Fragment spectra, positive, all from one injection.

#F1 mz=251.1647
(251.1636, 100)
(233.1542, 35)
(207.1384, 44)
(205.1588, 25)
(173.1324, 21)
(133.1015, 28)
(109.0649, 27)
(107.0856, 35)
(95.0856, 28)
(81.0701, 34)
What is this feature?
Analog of Damsin (C=C1C(=O)OC2C1CCC(C)C1CCC(=O)C12C); mass difference +2.0157, +H2. So [M+H]+ of C15H22O3. The link is tentative. tR 2.3 min.
Fragment ions: 251.1636 precursor; 233.1542 C15H21O2+ (loss of H2O); 205.1588 C14H21O+ (loss of CH2O2); 173.1324 C13H17+ (loss of C2H6O3); 109.0649 C7H9O+ (loss of C8H14O2); 107.0856 C8H11+ (loss of C7H12O3); 95.0856 C7H11+ (loss of C8H12O3); 81.0701 C6H9+ (loss of C9H14O3)

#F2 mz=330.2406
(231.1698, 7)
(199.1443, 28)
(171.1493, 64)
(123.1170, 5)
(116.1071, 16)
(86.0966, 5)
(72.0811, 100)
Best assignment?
The ion is C19H33NNaO2+. This ion alone may not settle the call. tR 2.6 min.
Fragment ions: 123.1170 C9H15+; 116.1071 C6H14NO+; 86.0966 C5H12N+; 72.0811 C4H10N+

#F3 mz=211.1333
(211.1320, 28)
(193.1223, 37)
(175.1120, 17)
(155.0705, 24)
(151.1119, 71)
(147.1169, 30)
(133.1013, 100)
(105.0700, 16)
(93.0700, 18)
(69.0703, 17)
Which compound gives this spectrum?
[M+H]+ of Jasmonic acid (C12H18O3); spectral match. O=C1CCC(CC(=O)O)C1CC=CCC. tR 2.7 min.
Fragment ions: 211.1320 precursor; 193.1223 C12H17O2+ (loss of H2O); 175.1120 C12H15O+ (loss of 2 H2O); 155.0705 C8H11O3+ (loss of C4H8); 151.1119 C10H15O+ (loss of C2H4O2); 147.1169 C11H15+ (loss of CH2O2 + H2O); 105.0700 C8H9+ (loss of C4H10O3); 93.0700 C7H9+ (loss of C5H10O3); 69.0703 C5H9+ (loss of C7H10O3)

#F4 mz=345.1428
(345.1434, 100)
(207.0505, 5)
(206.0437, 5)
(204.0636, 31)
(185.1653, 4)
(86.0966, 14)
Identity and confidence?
Not annotated. tR 2.9 min.

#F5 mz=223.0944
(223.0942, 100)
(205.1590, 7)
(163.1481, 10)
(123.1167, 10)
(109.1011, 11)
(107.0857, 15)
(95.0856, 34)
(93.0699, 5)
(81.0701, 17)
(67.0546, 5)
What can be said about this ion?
The ion is C10H16NaO4+. This ion alone may not settle the call. tR 3.0 min.
Fragment ions: 223.0942 precursor; 109.1011 C8H13+ (loss of C2H3NaO4); 107.0857 C8H11+ (loss of C2H5NaO4); 95.0856 C7H11+ (loss of C3H5NaO4); 93.0699 C7H9+ (loss of C3H7NaO4); 81.0701 C6H9+ (loss of C4H7NaO4); 67.0546 C5H7+ (loss of C5H9NaO4)

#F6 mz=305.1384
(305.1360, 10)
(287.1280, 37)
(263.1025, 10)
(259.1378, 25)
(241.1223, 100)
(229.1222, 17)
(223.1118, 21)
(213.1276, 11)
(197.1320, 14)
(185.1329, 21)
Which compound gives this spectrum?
The ion is C17H21O5+. tR 3.2 min.
Fragment ions: 305.1360 precursor; 287.1280 C17H19O4+ (loss of H2O); 241.1223 C16H17O2+ (loss of CH2O2 + H2O); 229.1222 C15H17O2+ (loss of C2H4O3); 223.1118 C16H15O+ (loss of CH6O4); 213.1276 C15H17O+ (loss of C2H4O4); 197.1320 C15H17+ (loss of C2H4O5); 185.1329 C14H17+ (loss of C3H4O5)

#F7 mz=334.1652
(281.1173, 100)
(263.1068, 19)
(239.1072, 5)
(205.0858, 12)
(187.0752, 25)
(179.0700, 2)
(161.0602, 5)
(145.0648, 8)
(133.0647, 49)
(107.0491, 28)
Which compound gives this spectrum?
The ion is C18H24NO5+. tR 3.3 min.
Fragment ions: 281.1173 C18H17O3+ (loss of 2 H2O + NH3); 263.1068 C18H15O2+ (loss of H9NO3); 239.1072 C16H15O2+ (loss of C2H9NO3); 205.0858 C12H13O3+ (loss of C6H11NO2); 187.0752 C12H11O2+ (loss of C6H13NO3); 161.0602 C10H9O2+ (loss of C8H15NO3); 145.0648 C10H9O+ (loss of C8H15NO4); 133.0647 C9H9O+; 107.0491 C7H7O+

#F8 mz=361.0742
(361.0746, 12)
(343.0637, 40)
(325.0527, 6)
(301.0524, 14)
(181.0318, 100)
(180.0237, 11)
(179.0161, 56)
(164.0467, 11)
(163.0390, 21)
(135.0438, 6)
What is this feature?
C18H17O6S+ fits the precursor and fragments; [M+H]+ of C18H16O6S. Structure not assigned. tR 3.4 min.
Fragment ions: 361.0746 precursor; 343.0637 C18H15O5S+ (loss of H2O); 325.0527 C18H13O4S+ (loss of 2 H2O); 301.0524 C16H13O4S+ (loss of C2H4O2); 181.0318 C9H9O2S+ (loss of C9H8O4); 180.0237 C9H8O2S+•; 179.0161 C9H7O2S+ (loss of C9H10O4); 164.0467 C9H8O3+•; 163.0390 C9H7O3+ (loss of C9H10O3S); 135.0438 C8H7O2+

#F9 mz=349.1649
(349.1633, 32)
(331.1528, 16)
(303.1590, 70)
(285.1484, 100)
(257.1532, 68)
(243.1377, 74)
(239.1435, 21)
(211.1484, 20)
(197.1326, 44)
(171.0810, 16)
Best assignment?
Likely formula C19H24O6 ([M+H]+, ion C19H25O6+). tR 3.4 min.
Fragment ions: 349.1633 precursor; 303.1590 C18H23O4+ (loss of CH2O2); 285.1484 C18H21O3+ (loss of CH2O2 + H2O); 257.1532 C17H21O2+ (loss of C2H4O4); 243.1377 C16H19O2+ (loss of C3H6O4); 239.1435 C17H19O+ (loss of C2H6O5); 211.1484 C16H19+ (loss of C3H6O6); 197.1326 C15H17+ (loss of C4H8O6); 171.0810 C12H11O+ (loss of C7H14O5)

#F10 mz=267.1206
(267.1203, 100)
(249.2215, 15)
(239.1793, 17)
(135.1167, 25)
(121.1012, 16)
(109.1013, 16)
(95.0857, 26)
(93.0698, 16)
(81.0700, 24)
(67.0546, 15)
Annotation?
The ion is C12H20NaO5+. This ion alone may not settle the call. tR 3.6 min.
Fragment ions: 267.1203 precursor; 109.1013 C8H13+ (loss of C4H7NaO5); 95.0857 C7H11+ (loss of C5H9NaO5); 93.0698 C7H9+ (loss of C5H11NaO5); 81.0700 C6H9+ (loss of C6H11NaO5); 67.0546 C5H7+

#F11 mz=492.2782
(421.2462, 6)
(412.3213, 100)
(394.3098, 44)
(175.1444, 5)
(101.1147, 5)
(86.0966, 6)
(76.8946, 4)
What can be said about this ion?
The ion is C27H42NO5S+. tR 3.6 min.
Fragment ions: 412.3213 C27H42NO2+ (loss of SO3); 394.3098 C27H40NO+ (loss of H2O4S); 86.0966 C5H12N+

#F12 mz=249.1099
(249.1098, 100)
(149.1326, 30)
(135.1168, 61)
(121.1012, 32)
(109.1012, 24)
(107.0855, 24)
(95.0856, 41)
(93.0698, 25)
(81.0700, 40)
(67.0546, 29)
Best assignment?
Likely formula C12H18O4 ([M+Na]+, ion C12H18NaO4+). tR 3.8 min.
Fragment ions: 249.1098 precursor; 109.1012 C8H13+ (loss of C4H5NaO4); 107.0855 C8H11+ (loss of C4H7NaO4); 95.0856 C7H11+ (loss of C5H7NaO4); 93.0698 C7H9+ (loss of C5H9NaO4); 81.0700 C6H9+ (loss of C6H9NaO4); 67.0546 C5H7+ (loss of C7H11NaO4)

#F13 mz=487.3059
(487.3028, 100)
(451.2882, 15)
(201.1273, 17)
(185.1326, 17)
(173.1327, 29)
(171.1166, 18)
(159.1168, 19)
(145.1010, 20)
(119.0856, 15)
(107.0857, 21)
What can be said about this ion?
The ion is C29H43O6+. tR 4.0 min.
Fragment ions: 487.3028 precursor; 201.1273 C14H17O+; 185.1326 C14H17+; 173.1327 C13H17+; 171.1166 C13H15+; 159.1168 C12H15+; 145.1010 C11H13+; 119.0856 C9H11+; 107.0857 C8H11+

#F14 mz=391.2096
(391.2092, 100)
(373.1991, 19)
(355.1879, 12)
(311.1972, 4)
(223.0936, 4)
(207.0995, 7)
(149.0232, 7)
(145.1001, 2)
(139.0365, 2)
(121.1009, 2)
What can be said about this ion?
Likely formula C20H32O6 ([M+Na]+, ion C20H32NaO6+). tR 4.1 min.
Fragment ions: 391.2092 precursor; 373.1991 C20H30NaO5+ (loss of H2O); 223.0936 C10H16NaO4+ (loss of C10H16O2); 207.0995 C10H16NaO3+ (loss of C10H16O3); 149.0232 C8H5O3+; 139.0365 C5H8NaO3+

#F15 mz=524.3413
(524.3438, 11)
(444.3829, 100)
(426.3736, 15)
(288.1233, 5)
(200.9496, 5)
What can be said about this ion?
The ion is C29H50NO5S+. tR 4.2 min.
Fragment ions: 524.3438 precursor; 444.3829 C29H50NO2+ (loss of SO3); 426.3736 C29H48NO+ (loss of H2O4S); 288.1233 C16H18NO4+

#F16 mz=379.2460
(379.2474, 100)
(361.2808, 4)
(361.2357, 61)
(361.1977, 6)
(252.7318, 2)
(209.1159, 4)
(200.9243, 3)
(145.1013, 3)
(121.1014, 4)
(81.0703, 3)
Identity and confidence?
Likely formula C20H36O5 ([M+Na]+, ion C20H36NaO5+). tR 4.3 min.
Fragment ions: 379.2474 precursor; 361.2357 C20H34NaO4+ (loss of H2O); 209.1159 C10H18NaO3+ (loss of C10H18O2); 145.1013 C11H13+; 81.0703 C6H9+

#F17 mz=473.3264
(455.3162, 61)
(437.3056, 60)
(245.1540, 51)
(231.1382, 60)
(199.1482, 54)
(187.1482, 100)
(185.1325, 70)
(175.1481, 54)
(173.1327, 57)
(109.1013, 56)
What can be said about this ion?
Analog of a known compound (C=C(C)C1CCC2(C(=O)O)CCC3(C)C(CCC4C5(C)CCC(=O)C(C)(C)C5C(O)CC43C)C12); mass difference +1.9793, +O -CH2. Formula C29H44O5, [M+H]+. The formula is firmer than the structure. tR 4.3 min.
Fragment ions: 455.3162 C29H43O4+ (loss of H2O); 437.3056 C29H41O3+ (loss of 2 H2O); 199.1482 C15H19+; 187.1482 C14H19+; 185.1325 C14H17+; 175.1481 C13H19+; 173.1327 C13H17+; 109.1013 C8H13+

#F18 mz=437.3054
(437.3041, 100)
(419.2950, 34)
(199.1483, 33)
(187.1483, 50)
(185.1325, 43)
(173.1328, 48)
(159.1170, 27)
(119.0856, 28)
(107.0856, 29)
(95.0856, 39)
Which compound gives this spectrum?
The ion is C29H41O3+. May be an in-source fragment of F17. tR 4.3 min.
Fragment ions: 437.3041 precursor; 419.2950 C29H39O2+ (loss of H2O); 199.1483 C15H19+; 187.1483 C14H19+; 185.1325 C14H17+; 173.1328 C13H17+; 159.1170 C12H15+; 119.0856 C9H11+; 107.0856 C8H11+; 95.0856 C7H11+

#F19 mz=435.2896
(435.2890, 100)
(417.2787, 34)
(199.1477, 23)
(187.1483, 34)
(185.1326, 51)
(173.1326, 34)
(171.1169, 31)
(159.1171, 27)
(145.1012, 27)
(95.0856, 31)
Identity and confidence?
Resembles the [M+H-2H2O]+ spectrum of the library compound (CC(C)=CC1CC(C2CCC3(C)C4=CCC5C(C)(C)C(O)CCC5(C)C4CC(C=O)=C23)C(O)O1, m/z 433.3101); the precursor differs by +O -CH2. That gives C29H39O3+. The link is tentative. tR 4.3 min.
Fragment ions: 435.2890 precursor; 417.2787 C29H37O2+ (loss of H2O); 187.1483 C14H19+; 185.1326 C14H17+; 173.1326 C13H17+; 171.1169 C13H15+; 159.1171 C12H15+; 145.1012 C11H13+; 95.0856 C7H11+

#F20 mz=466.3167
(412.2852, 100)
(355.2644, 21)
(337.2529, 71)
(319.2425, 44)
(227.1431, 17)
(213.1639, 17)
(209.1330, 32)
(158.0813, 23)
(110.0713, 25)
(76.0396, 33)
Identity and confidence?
Neutral formula C26H43NO6 ([M+H]+); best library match glycocholic acid, SMILES CC(CCC(=O)NCC(=O)O)C1CCC2C3C(O)CC4CC(O)CCC4(C)C3CC(O)C12C. Belongs to Steroids and steroid derivatives. tR 4.5 min.
Fragment ions: 412.2852 C26H38NO3+ (loss of 3 H2O); 355.2644 C24H35O2+ (loss of C2H9NO4); 337.2529 C24H33O+ (loss of C2H11NO5); 319.2425 C24H31+ (loss of C2H13NO6); 227.1431 C16H19O+; 213.1639 C16H21+; 209.1330 C16H17+; 158.0813 C7H12NO3+; 76.0396 C2H6NO2+

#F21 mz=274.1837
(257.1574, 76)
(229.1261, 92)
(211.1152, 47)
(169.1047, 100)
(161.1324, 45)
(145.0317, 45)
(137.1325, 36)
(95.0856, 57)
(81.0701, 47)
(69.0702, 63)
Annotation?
The ion is C14H28NO2S+. tR 4.5 min.
Fragment ions: 257.1574 C14H25O2S+ (loss of NH3); 229.1261 C12H21O2S+ (loss of C2H7N); 211.1152 C12H19OS+ (loss of C2H9NO); 169.1047 C10H17S+ (loss of C4H11NO2); 161.1324 C12H17+ (loss of C2H11NO2S); 145.0317 C6H9O2S+ (loss of C8H19N); 137.1325 C10H17+ (loss of C4H11NO2S); 95.0856 C7H11+ (loss of C7H17NO2S); 81.0701 C6H9+ (loss of C8H19NO2S); 69.0702 C5H9+

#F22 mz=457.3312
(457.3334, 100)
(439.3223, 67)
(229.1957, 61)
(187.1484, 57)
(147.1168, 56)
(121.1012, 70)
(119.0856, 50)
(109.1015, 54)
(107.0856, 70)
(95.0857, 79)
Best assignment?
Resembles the [M+H-H2O]+ spectrum of Maslinic acid (CC1(C)CCC2(C(=O)O)CCC3(C)C(=CCC4C5(C)CC(O)C(O)C(C)(C)C5CCC43C)C2C1, m/z 455.3520); the precursor differs by +O -CH2. That gives C29H45O4+. The scaffold is a hypothesis. tR 4.7 min.
Fragment ions: 457.3334 precursor; 439.3223 C29H43O3+ (loss of H2O); 229.1957 C17H25+; 187.1484 C14H19+; 147.1168 C11H15+; 119.0856 C9H11+; 109.1015 C8H13+; 107.0856 C8H11+; 95.0857 C7H11+

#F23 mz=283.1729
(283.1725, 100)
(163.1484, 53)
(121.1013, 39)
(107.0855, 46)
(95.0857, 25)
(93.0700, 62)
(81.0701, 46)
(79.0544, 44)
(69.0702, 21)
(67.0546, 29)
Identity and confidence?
The ion is C16H27O2S+. This ion alone may not settle the call. tR 4.9 min.
Fragment ions: 283.1725 precursor; 163.1484 C12H19+ (loss of C4H8O2S); 107.0855 C8H11+ (loss of C8H16O2S); 95.0857 C7H11+ (loss of C9H16O2S); 93.0700 C7H9+ (loss of C9H18O2S); 81.0701 C6H9+; 79.0544 C6H7+; 69.0702 C5H9+; 67.0546 C5H7+

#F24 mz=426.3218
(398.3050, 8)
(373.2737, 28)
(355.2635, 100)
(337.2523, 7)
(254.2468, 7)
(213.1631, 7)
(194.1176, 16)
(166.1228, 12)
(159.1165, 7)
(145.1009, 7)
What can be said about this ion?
The ion is C24H44NO5+. Class: Steroids and steroid derivatives. tR 5.0 min.
Fragment ions: 373.2737 C24H37O3+ (loss of 2 H2O + NH3); 355.2635 C24H35O2+ (loss of H9NO3); 337.2523 C24H33O+ (loss of H11NO4); 213.1631 C16H21+; 194.1176 C11H16NO2+; 166.1228 C10H16NO+; 159.1165 C12H15+; 145.1009 C11H13+

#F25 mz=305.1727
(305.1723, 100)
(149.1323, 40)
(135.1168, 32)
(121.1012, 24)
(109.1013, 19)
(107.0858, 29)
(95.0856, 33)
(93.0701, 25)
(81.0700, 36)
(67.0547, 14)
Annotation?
The ion is C16H26NaO4+. This ion alone may not settle the call. tR 5.1 min.
Fragment ions: 305.1723 precursor; 149.1323 C11H17+ (loss of C5H9NaO4); 109.1013 C8H13+ (loss of C8H13NaO4); 107.0858 C8H11+ (loss of C8H15NaO4); 95.0856 C7H11+; 93.0701 C7H9+; 81.0700 C6H9+; 67.0547 C5H7+

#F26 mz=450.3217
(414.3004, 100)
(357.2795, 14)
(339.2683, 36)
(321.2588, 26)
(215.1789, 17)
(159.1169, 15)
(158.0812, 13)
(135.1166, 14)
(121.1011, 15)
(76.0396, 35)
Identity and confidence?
Glycoursodeoxycholic acid, C26H43NO5, [M+H]+, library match (level 2). SMILES CC(CCC(=O)NCC(=O)O)C1CCC2C3C(O)CC4CC(O)CCC4(C)C3CCC12C Could also be glycodeoxycholic acid (CC(CCC(=O)NCC(=O)O)C1CCC2C3CCC4CC(O)CCC4(C)C3CC(O)C12C). Compound class: Lipids and lipid-like molecules > Steroids and steroid derivatives. tR 5.1 min.
Fragment ions: 414.3004 C26H40NO3+ (loss of 2 H2O); 339.2683 C24H35O+ (loss of C2H9NO4); 321.2588 C24H33+ (loss of C2H11NO5); 215.1789 C16H23+; 159.1169 C12H15+; 158.0812 C7H12NO3+; 76.0396 C2H6NO2+

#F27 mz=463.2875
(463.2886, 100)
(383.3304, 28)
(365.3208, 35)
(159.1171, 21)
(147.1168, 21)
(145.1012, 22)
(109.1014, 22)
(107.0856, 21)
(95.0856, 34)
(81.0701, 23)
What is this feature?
Likely formula C27H46O6S ([M+H-2H2O]+, ion C27H43O4S+). Class: Steroids and steroid derivatives. tR 5.2 min.
Fragment ions: 463.2886 precursor; 383.3304 C27H43O+ (loss of SO3); 365.3208 C27H41+ (loss of H2O4S); 159.1171 C12H15+; 147.1168 C11H15+; 145.1012 C11H13+; 109.1014 C8H13+; 107.0856 C8H11+; 95.0856 C7H11+; 81.0701 C6H9+

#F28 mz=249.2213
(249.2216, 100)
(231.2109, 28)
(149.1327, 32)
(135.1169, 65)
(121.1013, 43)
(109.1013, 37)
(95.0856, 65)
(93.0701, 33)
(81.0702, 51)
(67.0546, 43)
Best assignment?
Level 3: related to FA 18:4, with -CO (-27.9949 Da). Likely C17H28O, observed as [M+H]+. tR 5.6 min.
Fragment ions: 249.2216 precursor; 231.2109 C17H27+ (loss of H2O); 149.1327 C11H17+ (loss of C6H12O); 109.1013 C8H13+ (loss of C9H16O); 95.0856 C7H11+ (loss of C10H18O); 93.0701 C7H9+ (loss of C10H20O); 81.0702 C6H9+ (loss of C11H20O); 67.0546 C5H7+ (loss of C12H22O)

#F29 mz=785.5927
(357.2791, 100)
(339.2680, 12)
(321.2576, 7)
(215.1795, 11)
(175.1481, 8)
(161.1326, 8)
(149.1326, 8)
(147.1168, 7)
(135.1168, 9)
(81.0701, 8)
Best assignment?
The ion is C48H81O8+. Class: Steroids and steroid derivatives. tR 5.8 min.
Candidates for C24H40O4 [2M+H]+, with the chance of each: Deoxycholic acid, CC(CCC(=O)O)C1CCC2C3CCC4CC(O)CCC4(C)C3CC(O)C12C 0.30; ChenoDeoxyCholic acid, CC(CCC(=O)O)C1CCC2C3C(O)CC4CC(O)CCC4(C)C3CCC12C 0.14; Hyodeoxycholic acid, CC(CCC(=O)O)C1CCC2C3CC(O)C4CC(O)CCC4(C)C3CCC12C 0.07; 1beta,3alpha-Dihydroxy-5beta-cholan-24-oic Acid, CC(CCC(=O)O)C1CCC2C3CCC4CC(O)CC(O)C4(C)C3CCC12C 0.04; CC(CCC(=O)O)C1CCC2C3CCC4CC(O)CCC4(C)C3C(O)CC12C 0.04; something else 0.41
Fragment ions: 357.2791 C24H37O2+; 339.2680 C24H35O+; 321.2576 C24H33+; 215.1795 C16H23+; 175.1481 C13H19+; 161.1326 C12H17+; 149.1326 C11H17+; 147.1168 C11H15+; 81.0701 C6H9+

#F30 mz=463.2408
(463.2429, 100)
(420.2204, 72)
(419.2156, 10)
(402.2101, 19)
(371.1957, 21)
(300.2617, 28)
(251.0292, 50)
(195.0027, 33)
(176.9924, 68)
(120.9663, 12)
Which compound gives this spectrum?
No annotation. tR 5.9 min.

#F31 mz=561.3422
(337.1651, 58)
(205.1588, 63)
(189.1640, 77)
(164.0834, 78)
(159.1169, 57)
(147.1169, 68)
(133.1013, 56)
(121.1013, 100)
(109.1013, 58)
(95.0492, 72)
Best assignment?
The ion is C32H49O8+. tR 5.9 min.
Candidates, with the chance of each: Cochlioquinol iii, CCC(C)C(O)C(C)C1=C(CC(C)=O)C(=O)C2=C(OC3(C)CCC4OC(C(C)(C)O)CCC4(C)C3C2O)C1(O)OC as [M+H-H2O]+ 0.08; CC(=O)OC1CC2C3(C)CCC(OC(=O)CC(=O)O)C(C)(C)C3CCC2(C)C2(C)CCC(C3(C)CCC(=O)O3)C12 as [M+H]+ 0.03; something else 0.89
Fragment ions: 337.1651 C18H25O6+; 205.1588 C14H21O+; 189.1640 C14H21+; 164.0834 C10H12O2+•; 159.1169 C12H15+; 147.1169 C11H15+; 109.1013 C8H13+; 95.0492 C6H7O+

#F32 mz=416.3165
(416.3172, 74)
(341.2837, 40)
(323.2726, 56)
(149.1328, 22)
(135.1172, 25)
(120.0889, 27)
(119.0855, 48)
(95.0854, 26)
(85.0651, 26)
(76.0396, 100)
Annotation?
The ion is C26H42NO3+. Class: Steroids and steroid derivatives. tR 5.9 min.
Fragment ions: 416.3172 precursor; 341.2837 C24H37O+ (loss of C2H5NO2); 323.2726 C24H35+ (loss of C2H7NO3); 149.1328 C11H17+; 119.0855 C9H11+; 95.0854 C7H11+; 85.0651 C5H9O+; 76.0396 C2H6NO2+

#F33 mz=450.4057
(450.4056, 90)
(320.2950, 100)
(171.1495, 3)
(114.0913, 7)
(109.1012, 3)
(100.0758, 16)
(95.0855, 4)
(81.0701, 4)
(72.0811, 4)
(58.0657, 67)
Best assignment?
Likely formula C27H51N3O2 ([M+H]+, ion C27H52N3O2+). tR 6.0 min.
Fragment ions: 450.4056 precursor; 320.2950 C21H38NO+ (loss of C6H14N2O); 114.0913 C6H12NO+; 100.0758 C5H10NO+; 81.0701 C6H9+; 58.0657 C3H8N+

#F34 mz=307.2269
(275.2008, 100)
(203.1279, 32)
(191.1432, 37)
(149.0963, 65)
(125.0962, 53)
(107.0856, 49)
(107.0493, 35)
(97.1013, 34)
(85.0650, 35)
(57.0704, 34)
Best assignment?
Level 3: related to FA 18:4;O, with +CH2 (+14.0157 Da). So [M+H]+ of C19H30O3. Reads as one more CH2 (methylated form or homolog). The formula is firmer than the structure. tR 6.1 min.
Fragment ions: 275.2008 C18H27O2+ (loss of CH4O); 191.1432 C13H19O+ (loss of C6H12O2); 149.0963 C10H13O+ (loss of C9H18O2); 125.0962 C8H13O+ (loss of C11H18O2); 107.0856 C8H11+; 107.0493 C7H7O+; 97.1013 C7H13+; 85.0650 C5H9O+

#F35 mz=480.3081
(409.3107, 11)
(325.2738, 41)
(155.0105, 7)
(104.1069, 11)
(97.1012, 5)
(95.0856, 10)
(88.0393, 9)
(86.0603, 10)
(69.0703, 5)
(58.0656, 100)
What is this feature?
Likely formula C23H46NO7P ([M+H]+, ion C23H47NO7P+). Class: Glycerophospholipids. tR 6.2 min.
Fragment ions: 325.2738 C20H37O3+ (loss of C3H10NO4P); 155.0105 C3H8O5P+; 104.1069 C5H14NO+; 97.1012 C7H13+; 95.0856 C7H11+; 88.0393 C3H6NO2+; 86.0603 C4H8NO+; 69.0703 C5H9+; 58.0656 C3H8N+

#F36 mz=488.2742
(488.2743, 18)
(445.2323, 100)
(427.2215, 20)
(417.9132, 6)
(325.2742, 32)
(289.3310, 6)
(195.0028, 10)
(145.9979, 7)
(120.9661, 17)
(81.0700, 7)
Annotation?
Likely formula C22H44NO7P ([M+Na]+, ion C22H44NNaO7P+). Class: Glycerophospholipids. tR 6.2 min.
Fragment ions: 488.2743 precursor; 445.2323 C20H39NaO7P+ (loss of C2H5N); 427.2215 C20H37NaO6P+ (loss of C2H7NO); 325.2742 C20H37O3+ (loss of C2H7NNaO4P); 195.0028 C3H9NaO6P+; 145.9979 C2H6NNaO3P+; 81.0700 C6H9+

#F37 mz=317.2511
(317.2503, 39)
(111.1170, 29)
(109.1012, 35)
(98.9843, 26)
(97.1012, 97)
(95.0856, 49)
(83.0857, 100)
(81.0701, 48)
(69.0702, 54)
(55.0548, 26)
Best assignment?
Ion formula probably C18H37O2S+. tR 6.2 min.
Candidates for C18H36O2S [M+H]+, with the chance of each: 17-methylsulfinylheptadecan-2-one, CC(=O)CCCCCCCCCCCCCCCS(C)=O 0.15; something else 0.85
Fragment ions: 317.2503 precursor; 111.1170 C8H15+; 109.1012 C8H13+; 97.1012 C7H13+; 95.0856 C7H11+; 83.0857 C6H11+; 81.0701 C6H9+; 69.0702 C5H9+; 55.0548 C4H7+

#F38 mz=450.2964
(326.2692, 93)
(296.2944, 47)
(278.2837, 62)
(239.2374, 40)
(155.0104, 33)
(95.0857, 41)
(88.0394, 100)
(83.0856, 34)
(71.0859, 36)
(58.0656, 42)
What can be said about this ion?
C24H40N3O5+ fits the precursor and fragments; [M+H]+ of C24H39N3O5. Structure not assigned. tR 6.3 min.
Fragment ions: 326.2692 C19H36NO3+ (loss of C5H4N2O2); 278.2837 C19H36N+ (loss of C5H4N2O5); 239.2374 C16H31O+; 95.0857 C7H11+; 88.0394 C3H6NO2+; 83.0856 C6H11+; 71.0859 C5H11+; 58.0656 C3H8N+

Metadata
Source given for the study: environmental samples
Instrument: Q Exactive
Study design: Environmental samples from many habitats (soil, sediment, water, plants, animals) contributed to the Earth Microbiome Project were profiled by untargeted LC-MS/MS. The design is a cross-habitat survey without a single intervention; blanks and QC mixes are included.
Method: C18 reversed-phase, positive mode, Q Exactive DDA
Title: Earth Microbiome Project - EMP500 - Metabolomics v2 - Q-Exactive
